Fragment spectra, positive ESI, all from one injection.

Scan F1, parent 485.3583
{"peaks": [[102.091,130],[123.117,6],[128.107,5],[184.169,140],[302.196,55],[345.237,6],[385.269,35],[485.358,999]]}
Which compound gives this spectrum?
Likely formula C26H48N2O6 ([M+H]+, ion C26H49N2O6+). Likely class: Piperidines. RT 5.8 min.
Peaks:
- m/z 102.091 C5H12NO+
- m/z 184.169 C11H22NO+
- m/z 302.196 C15H28NO5+
- m/z 345.237 C17H33N2O5+
- m/z 385.269 C20H37N2O5+
- m/z 485.358 C26H49N2O6+ (precursor)
Structure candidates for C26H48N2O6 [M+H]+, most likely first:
- CC1(C)CC(OC(=O)CCC(=O)OC2CC(C)(C)N(CCO)C(C)(C)C2)CC(C)(C)N1CCO: 0.49
- CCON1C(C)(C)CC(OC(=O)CCC(=O)OC2CC(C)(C)N(OCC)C(C)(C)C2)CC1(C)C: 0.05
- other: 0.46

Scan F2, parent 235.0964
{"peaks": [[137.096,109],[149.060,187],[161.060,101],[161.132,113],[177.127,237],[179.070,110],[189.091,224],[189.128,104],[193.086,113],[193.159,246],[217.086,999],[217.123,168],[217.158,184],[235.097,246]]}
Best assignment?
Likely formula C13H14O4 ([M+H]+, ion C13H15O4+). RT 5.9 min.
Peaks:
- m/z 137.096 C9H13O+ (C4H2O3 lost)
- m/z 149.060 C9H9O2+ (C4H6O2 lost)
- m/z 161.060 C10H9O2+ (C3H6O2 lost)
- m/z 179.070 C10H11O3+ (C3H4O lost)
- m/z 189.091 C12H13O2+ (CH2O2 lost)
- m/z 193.086 C11H13O3+ (C2H2O lost)
- m/z 217.086 C13H13O3+ (H2O lost)
- m/z 235.097 C13H15O4+ (precursor)

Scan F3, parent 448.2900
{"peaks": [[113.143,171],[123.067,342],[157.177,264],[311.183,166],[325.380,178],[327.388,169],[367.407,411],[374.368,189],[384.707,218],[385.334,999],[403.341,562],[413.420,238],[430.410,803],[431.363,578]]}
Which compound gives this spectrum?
Not annotated. RT 5.7 min.

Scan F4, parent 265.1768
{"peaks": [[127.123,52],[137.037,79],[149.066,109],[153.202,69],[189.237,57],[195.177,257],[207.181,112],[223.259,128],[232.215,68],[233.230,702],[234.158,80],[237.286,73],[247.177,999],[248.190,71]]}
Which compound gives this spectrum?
No annotation. RT 6.0 min.

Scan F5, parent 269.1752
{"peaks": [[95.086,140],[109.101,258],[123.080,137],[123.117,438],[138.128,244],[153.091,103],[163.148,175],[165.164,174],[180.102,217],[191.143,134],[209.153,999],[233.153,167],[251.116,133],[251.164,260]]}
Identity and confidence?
The ion is C15H25O4+. RT 5.7 min.
Peaks:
- m/z 95.086 C7H11+
- m/z 109.101 C8H13+
- m/z 123.080 C8H11O+
- m/z 123.117 C9H15+
- m/z 153.091 C9H13O2+
- m/z 163.148 C12H19+
- m/z 165.164 C12H21+
- m/z 191.143 C13H19O+ (C2H6O3 lost)
- m/z 209.153 C13H21O2+ (C2H4O2 lost)
- m/z 233.153 C15H21O2+ (2 H2O lost)
- m/z 251.164 C15H23O3+ (H2O lost)

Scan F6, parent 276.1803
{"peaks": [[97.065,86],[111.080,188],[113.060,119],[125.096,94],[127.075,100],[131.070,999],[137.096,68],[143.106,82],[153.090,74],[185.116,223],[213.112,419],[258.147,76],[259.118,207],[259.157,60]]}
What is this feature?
Tentative composition C13H26NO5+. Another ion of the same compound would help confirm this. RT 5.1 min.
Peaks:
- m/z 97.065 C6H9O+
- m/z 111.080 C7H11O+
- m/z 113.060 C6H9O2+
- m/z 125.096 C8H13O+
- m/z 127.075 C7H11O2+
- m/z 131.070 C6H11O3+
- m/z 137.096 C9H13O+
- m/z 143.106 C8H15O2+
- m/z 185.116 C10H17O3+ (C3H9NO2 lost)
- m/z 213.112 C11H17O4+ (C2H9NO lost)

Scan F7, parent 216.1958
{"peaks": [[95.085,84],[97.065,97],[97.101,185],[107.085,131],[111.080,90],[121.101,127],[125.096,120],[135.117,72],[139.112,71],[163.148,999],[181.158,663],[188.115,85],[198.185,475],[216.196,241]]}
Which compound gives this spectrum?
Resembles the [M+H]+ spectrum of 3-hydroxylauric acid (CCCCCCCCCC(O)CC(=O)O, m/z 217.1798); the precursor differs by +HN -O. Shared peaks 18, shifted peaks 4. Ion C12H26NO2+, neutral C12H25NO2. Most simply O replaced by NH (such as acid to amide), position undetermined. Treat the relationship as a lead only. RT 5.8 min.
Peaks:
- m/z 95.085 C7H11+
- m/z 97.065 C6H9O+
- m/z 97.101 C7H13+
- m/z 107.085 C8H11+
- m/z 111.080 C7H11O+
- m/z 121.101 C9H13+ (C3H13NO2 lost)
- m/z 135.117 C10H15+ (C2H11NO2 lost)
- m/z 139.112 C9H15O+ (C3H11NO lost)
- m/z 163.148 C12H19+ (2 H2O + NH3 lost)
- m/z 181.158 C12H21O+ (H2O + NH3 lost)
- m/z 198.185 C12H24NO+ (H2O lost)
- m/z 216.196 C12H26NO2+ (precursor)

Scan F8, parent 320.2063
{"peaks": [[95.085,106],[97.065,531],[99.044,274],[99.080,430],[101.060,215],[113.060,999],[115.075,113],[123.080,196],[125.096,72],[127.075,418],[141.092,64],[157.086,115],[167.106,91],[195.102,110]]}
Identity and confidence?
Likely formula C15H26O6 ([M+NH4]+, ion C15H30NO6+). RT 5.4 min.
Peaks:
- m/z 95.085 C7H11+
- m/z 97.065 C6H9O+
- m/z 99.044 C5H7O2+
- m/z 99.080 C6H11O+
- m/z 101.060 C5H9O2+
- m/z 113.060 C6H9O2+
- m/z 115.075 C6H11O2+
- m/z 123.080 C8H11O+
- m/z 125.096 C8H13O+
- m/z 127.075 C7H11O2+
- m/z 157.086 C8H13O3+
- m/z 167.106 C10H15O2+
Structure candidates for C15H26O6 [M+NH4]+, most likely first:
- CC1(C)OCC(C2OC(C)(C)OC2C2COC(C)(C)O2)O1: 0.12
- other: 0.88

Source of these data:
Species: Homo sapiens
MS platform: LTQ Orbitrap Velos
Method: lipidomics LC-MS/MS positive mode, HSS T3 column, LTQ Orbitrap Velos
Time: 0 h
Material: primary human airway epithelial cells
Treatment: icMERS-CoV infection
Project: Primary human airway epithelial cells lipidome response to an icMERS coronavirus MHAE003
